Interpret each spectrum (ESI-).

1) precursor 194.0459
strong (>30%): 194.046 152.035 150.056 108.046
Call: Likely formula C9H9NO4 ([M-H]-, ion C9H8NO4-). Class: Benzene and substituted derivatives.
Peak assignments: 108.046: C6H6NO- (loss of C3H2O3); 150.056: C8H8NO2- (loss of CO2); 152.035: C7H6NO3- (loss of C2H2O); 194.046: C9H8NO4- precursor

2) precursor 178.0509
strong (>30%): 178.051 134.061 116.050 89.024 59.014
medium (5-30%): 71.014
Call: Composition C9H8NO3-; not identified further.
Peak assignments: 59.014: C2H3O2-; 71.014: C3H3O2-; 89.024: C3H5O3- (loss of C6H3N); 116.050: C8H6N- (loss of CH2O3); 134.061: C8H8NO- (loss of CO2); 178.051: C9H8NO3- precursor

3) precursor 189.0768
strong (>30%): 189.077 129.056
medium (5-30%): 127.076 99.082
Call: Composition C8H13O5-; not identified further.
Peak assignments: 99.082: C6H11O- (loss of C2H2O4); 127.076: C7H11O2- (loss of CH2O3); 129.056: C6H9O3- (loss of C2H4O2); 189.077: C8H13O5- precursor

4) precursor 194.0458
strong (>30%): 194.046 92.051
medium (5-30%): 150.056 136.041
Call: Likely formula C9H9NO4 ([M-H]-, ion C9H8NO4-).
Peak assignments: 92.051: C6H6N-; 136.041: C7H6NO2- (loss of C2H2O2); 150.056: C8H8NO2- (loss of CO2); 194.046: C9H8NO4- precursor
Structure candidates for C9H9NO4 [M-H]-, most likely first: 4-[(2-hydroxyacetyl)amino]benzoic acid, O=C(CO)Nc1ccc(C(=O)O)cc1 (in silico), p=16%; other, p=84%

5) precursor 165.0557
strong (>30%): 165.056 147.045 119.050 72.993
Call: Composition C9H9O3-; not identified further.
Peak assignments: 72.993: C2HO3- (loss of C7H8); 119.050: C8H7O- (loss of CH2O2); 147.045: C9H7O2- (loss of H2O); 165.056: C9H9O3- precursor
